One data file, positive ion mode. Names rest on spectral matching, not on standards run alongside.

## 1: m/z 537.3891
84.082	8 C5H10N+
129.102	25 C6H13N2O+
130.086	26 C6H12NO2+
147.113	43 C6H15N2O2+
148.117	2
159.116	4 C12H15+
161.132	5 C12H17+
173.131	2 C13H17+
175.112	3 C12H15O+
177.126	3 C12H17O+
199.146	3 C15H19+
211.145	2 C11H19N2O2+
213.162	2 C16H21+
227.142	2 C16H19O+
229.156	2 C11H21N2O3+
319.241	6
337.251	13
338.257	3
355.262	3 C19H35N2O4+
483.359	17 C30H47N2O3+
484.359	6
501.368	48 C30H49N2O4+
502.370	16
503.373	2
519.378	39 C30H51N2O5+
520.381	12
521.382	2
537.389	100 C30H53N2O6+ (precursor)
-> C30H53N2O6+; most likely C30H52N2O6 as [M+H]+. No structure assigned. Class: Steroids and steroid derivatives. Retention time: 235 s.

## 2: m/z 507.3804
115.087	62 C5H11N2O+
116.071	17 C5H10NO2+
133.098	15 C5H13N2O2+
185.131	5 C14H17+
197.128	5 C10H17N2O2+
199.147	4 C15H19+
201.164	5 C15H21+
211.146	8 C16H19+
213.162	5 C16H21+
215.179	7 C16H23+
227.181	5 C17H23+
229.158	12 C16H21O+
243.174	5 C17H23O+
297.220	8
321.258	38
322.260	7
339.269	55
340.271	15
435.339	5 C29H43N2O+
453.348	45 C29H45N2O2+
454.344	18
455.345	5
471.358	74 C29H47N2O3+
472.360	25
489.369	93 C29H49N2O4+
490.371	28
491.375	4
507.380	100 C29H51N2O5+ (precursor)
-> C29H51N2O5+; most likely C29H50N2O5 as [M+H]+. No structure assigned. Class: Steroids and steroid derivatives. Retention time: 282 s.
Possible structures for C29H50N2O5 [M+H]+ (probability): CC(CCC(=O)NC(CCCN)C(=O)O)C1CCC2C3C(O)CC4CCCCC4(C)C3CC(O)C12C (in silico) 0.05; Ornithine-DCA, CC(CCC(=O)NC(CCCN)C(=O)O)C1CCC2C3CCC4CC(O)CCC4(C)C3CC(O)C12C (in silico) 0.05; CC(CCC(=O)NCCCC(N)C(=O)O)C1CCC2C3CCC4CC(O)CCC4(C)C3CC(O)C12C (in silico) 0.03; something else 0.87

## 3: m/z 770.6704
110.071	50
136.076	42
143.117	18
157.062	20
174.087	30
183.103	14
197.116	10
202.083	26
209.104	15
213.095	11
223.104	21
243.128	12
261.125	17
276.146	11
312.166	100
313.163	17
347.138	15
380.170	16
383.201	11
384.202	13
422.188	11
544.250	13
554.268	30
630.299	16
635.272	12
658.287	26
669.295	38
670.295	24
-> No annotation. Retention time: 206 s.

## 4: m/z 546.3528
110.072	37 C5H8N3+
156.077	100 C6H10N3O2+
157.080	6
510.332	7 C30H44N3O4+
528.340	17 C30H46N3O5+
529.347	4
546.352	82 C30H48N3O6+ (precursor)
-> C30H48N3O6+; most likely C30H47N3O6 as [M+H]+. No structure assigned. Class: Steroids and steroid derivatives. Retention time: 237 s.
Possible structures for C30H47N3O6 [M+H]+ (probability): His-CA, CC(CCC(=O)NC(Cc1cnc[nH]1)C(=O)O)C1CCC2C3C(O)CC4CC(O)CCC4(C)C3CC(O)C12C 0.14; His-bMCA, CC(CCC(=O)NC(Cc1cnc[nH]1)C(=O)O)C1CCC2C3C(O)C(O)C4CC(O)CCC4(C)C3CCC12C (in silico) 0.08; something else 0.78

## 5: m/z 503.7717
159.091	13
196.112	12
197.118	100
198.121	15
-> Not annotated. Retention time: 258 s.

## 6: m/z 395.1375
92.050	10 C6H6N+
93.058	6
95.062	4 C5H7N2+
99.045	19 C5H7O2+
108.045	29 C6H6NO+
117.054	11 C5H9O3+
120.080	6 C8H10N+
122.072	6 C6H8N3+
124.042	6 C3H10NO2S+
124.087	36 C6H10N3+
144.080	6 C10H10N+
156.011	58 C6H6NO2S+
157.013	8
174.091	6 C11H12NO+
186.032	22
192.102	9 C11H14NO2+
204.043	100
205.044	7
208.094	8
209.102	5 C9H13N4O2+
210.115	7
213.113	5
224.093	10
272.058	26 C11H14NO5S+
279.091	8 C12H15N4O2S+
305.106	6 C14H17N4O2S+
395.138	79 C17H23N4O5S+ (precursor)
-> C17H23N4O5S+; most likely C17H22N4O5S as [M+H]+. No structure assigned. Retention time: 160 s.
Possible structures for C17H22N4O5S [M+H]+ (probability): Cc1cc(C)nc(NS(=O)(=O)c2ccc(NC3CC(O)C(CO)O3)cc2)n1 (in silico) 0.17; something else 0.83

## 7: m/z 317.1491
106.066	10 C7H8N+
134.060	8 C8H8NO+
148.076	13 C9H10NO+
149.059	16 C9H9O2+
166.085	7 C9H12NO2+
174.092	6 C11H12NO+
183.102	15 C10H15O3+
186.114	14
188.108	6 C12H14NO+
197.119	11 C11H17O3+
199.089	7
200.093	6
201.137	30 C13H17N2+
202.123	14 C13H16NO+
211.126	9
213.107	7
214.111	9
227.115	12
229.133	100 C14H17N2O+
230.136	17
232.118	6
239.117	6 C15H15N2O+
253.138	10
257.127	49 C15H17N2O2+
258.137	12
261.155	7
271.145	19 C16H19N2O2+
289.152	8 C16H21N2O3+
-> C17H21N2O4+; most likely C17H20N2O4 as [M+H]+. No structure assigned. Retention time: 236 s.

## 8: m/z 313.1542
79.057	4
103.054	16 C8H7+
119.045	6 C3H7N2O3+
120.080	100 C8H10N+
121.056	5
121.084	15
125.075	6
132.107	5
142.002	4
144.091	4
146.024	4
149.062	16
156.133	7
169.107	5
182.093	6
183.100	30 C10H15O3+
184.105	11
189.002	5
195.103	4
197.122	7
250.934	6
267.104	5 C17H15O3+
268.099	4
-> C18H21N2O3+; most likely C18H20N2O3 as [M+H]+. No structure assigned. Class: Carboxylic acids and derivatives. Retention time: 221 s.
Possible structures for C18H20N2O3 [M+H]+ (probability): Phe-Phe, NC(Cc1ccccc1)C(=O)NC(Cc1ccccc1)C(=O)O 0.40; Cc1ccc(NC(=O)NC(Cc2ccccc2)C(=O)O)cc1C 0.04; something else 0.56

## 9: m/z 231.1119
118.065	18 C8H8N+
128.047	5
130.064	21 C9H8N+
143.073	70
144.077	12
146.064	11
155.071	7
156.081	36 C11H10N+
158.096	100 C11H12N+
159.099	19
167.073	9
168.081	40 C12H10N+
169.084	8
170.095	6
170.132	4
172.076	7
-> Formula C13H14N2O2, ion [M+H]+. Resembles Tetrahydroharman-3-carboxylic acid (CC1NC(C(=O)O)Cc2c1[nH]c1ccccc21) but not peak for peak; possibly an isomer. Retention time: 134 s.

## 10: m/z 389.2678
91.054	20 C7H7+
105.068	31 C8H9+
107.085	21 C8H11+
119.086	32 C9H11+
143.086	30 C11H11+
145.104	23
157.102	41 C12H13+
159.118	38
171.118	20 C13H15+
173.131	34 C13H17+
183.112	24
185.132	27 C14H17+
195.114	19
197.129	67
199.147	32 C15H19+
209.127	22
211.147	33 C16H19+
220.089	20
223.148	20
225.162	43 C17H21+
240.182	19
253.160	24
311.197	22 C21H27O2+
335.234	21 C24H31O+
341.247	35 C23H33O2+
353.246	100 C24H33O2+
354.245	19
371.256	45 C24H35O3+
-> Ion formula C24H37O4+; adduct and structure open. Retention time: 257 s.

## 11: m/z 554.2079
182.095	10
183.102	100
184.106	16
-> No annotation. Retention time: 219 s.

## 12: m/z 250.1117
134.045	55 C5H4N5+
149.999	5
152.053	4 C8H10NS+
165.023	19 C6H5N4S+
167.026	8
182.049	100 C6H8N5S+
183.050	11
184.046	8
194.048	12 C7H8N5S+
-> C11H16N5S+; most likely C11H15N5S as [M+H]+. No structure assigned. Class: Imidazopyrimidines. Retention time: 268 s.
Possible structures for C11H15N5S [M+H]+ (probability): N-(3-methylbut-2-enyl)-2-methylsulfanyl-7H-purin-6-amine, CSc1nc(NCC=C(C)C)c2[nH]cnc2n1 0.34; something else 0.66

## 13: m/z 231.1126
117.059	7
118.065	5 C8H8N+
130.067	18
143.074	62
144.078	18
146.062	8
154.064	10 C11H8N+
155.058	4
155.073	4
156.081	13 C11H10N+
157.087	18
158.096	100 C11H12N+
159.099	7
167.073	10
168.080	32 C12H10N+
169.085	10
170.060	9
196.078	7
214.090	4
-> Tentative: Tetrahydroharman-3-carboxylic acid (C13H14N2O2, [M+H]+), CC1NC(C(=O)O)Cc2c1[nH]c1ccccc21, or a close isomer. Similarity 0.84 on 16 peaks. Retention time: 99 s.

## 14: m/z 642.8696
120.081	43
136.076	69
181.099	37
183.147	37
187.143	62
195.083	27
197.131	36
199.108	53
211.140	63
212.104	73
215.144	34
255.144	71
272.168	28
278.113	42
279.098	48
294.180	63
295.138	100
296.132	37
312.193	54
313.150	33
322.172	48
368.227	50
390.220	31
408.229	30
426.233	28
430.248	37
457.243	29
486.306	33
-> Not annotated. Retention time: 223 s.

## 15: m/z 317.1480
106.065	4 C7H8N+
134.061	6 C8H8NO+
150.062	5
174.089	8
183.106	5
184.109	7
186.114	9
188.105	7
199.086	6 C12H11N2O+
201.099	5
201.138	11 C13H17N2+
202.123	5 C13H16NO+
202.136	5
213.099	6
214.111	12
216.127	7
227.115	5
229.133	100 C14H17N2O+
230.136	18
243.150	8 C15H19N2O+
255.109	4
255.152	5
257.127	49 C15H17N2O2+
258.132	16
261.160	6 C15H21N2O2+
271.142	16 C16H19N2O2+
272.148	6
289.152	7 C16H21N2O3+
-> C17H21N2O4+; most likely C17H20N2O4 as [M+H]+. No structure assigned. Retention time: 271 s.

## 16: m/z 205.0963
91.054	11 C7H7+
103.055	15
105.072	7
115.054	10 C9H7+
116.062	6
116.974	6
117.058	11
118.066	100 C8H8N+
118.096	6
119.070	15
120.978	5
130.064	7 C9H8N+
131.074	8
132.043	8
132.084	32
140.901	5
142.065	25 C10H8N+
143.071	51
144.078	24
146.059	83 C9H8NO+
147.063	11
159.092	21 C10H11N2+
167.914	8
170.051	6
170.090	5
188.072	11
190.075	7
195.021	7
-> C11H12N2O2, [M+H]+: Tryptophan or an isomer (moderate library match). c1cccc2[nH]cc(CC(N)C(=O)O)c12. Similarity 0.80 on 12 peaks. Retention time: 60 s.

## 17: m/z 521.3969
129.103	16 C6H13N2O+
130.087	13 C6H12NO2+
147.114	25 C6H15N2O2+
229.159	6 C16H21O+
321.258	12
339.269	18
340.273	5
467.365	4 C30H47N2O2+
485.375	100 C30H49N2O3+
486.379	31
487.381	5
503.386	84 C30H51N2O4+
504.389	25
505.391	4
521.396	94 C30H53N2O5+ (precursor)
-> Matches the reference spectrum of Lys-DCA. Formula C30H52N2O5, ion [M+H]+, structure CC(CCC(=O)NC(CCCCN)C(=O)O)C1CCC2C3CCC4CC(O)CCC4(C)C3CC(O)C12C. Alternative with the same formula: Lys-CDCA (CC(CCC(=O)NC(CCCCN)C(=O)O)C1CCC2C3C(O)CC4CC(O)CCC4(C)C3CCC12C). Retention time: 284 s.

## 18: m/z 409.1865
144.081	6 C10H10N+
146.060	28 C9H8NO+
159.091	5 C10H11N2+
188.070	100 C11H10NO2+
189.073	10
205.097	9 C11H13N2O2+
-> Ion formula C22H25N4O4+; adduct and structure open. Retention time: 49 s.
Possible structures for C11H12N2O2 [2M+H]+ (probability): Tryptophan, NC(Cc1c[nH]c2ccccc12)C(=O)O 0.30; something else 0.70

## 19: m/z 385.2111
121.065	26 C8H9O+
149.060	43 C9H9O2+
220.133	100 C13H18NO2+
221.136	10
237.159	42 C13H21N2O2+
238.163	7
-> Ion formula C22H29N2O4+; adduct and structure open. Retention time: 228 s.

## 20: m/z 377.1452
172.087	22 C10H10N3+
198.065	5 C11H8N3O+
200.082	4 C11H10N3O+
216.076	15
243.087	100
244.091	9
359.138	6
377.144	17 C17H21N4O6+ (precursor)
-> C17H20N4O6, [M+H]+: Riboflavin or an isomer (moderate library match). Cc1cc2nc3c(O)nc(=O)nc-3n(CC(O)C(O)C(O)CO)c2cc1C. (Organoheterocyclic compounds / Pteridines and derivatives). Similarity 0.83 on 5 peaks. Retention time: 167 s.

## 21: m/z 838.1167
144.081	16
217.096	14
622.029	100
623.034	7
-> Not annotated. Retention time: 85 s.

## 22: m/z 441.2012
145.028	34 C9H5O2+
177.054	100 C10H9O3+
178.059	10
248.128	4 C14H18NO3+
265.154	8 C14H21N2O3+
-> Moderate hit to Diferuloyl putrescine, COc1cc(C=CC(=O)NCCCCNC(=O)C=Cc2ccc(O)c(OC)c2)ccc1O; C24H28N2O6 as [M+H]+. The formula is firmer than the structure. Retention time: 247 s.

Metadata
Sample origin: Mus musculus
Instrument: impact
Sample: extract: methanol-water (1:1); health: healthy; material: caecum tissue; method: C18 RP-UHPLC, Bruker Maxis Impact, positive ESI
Title: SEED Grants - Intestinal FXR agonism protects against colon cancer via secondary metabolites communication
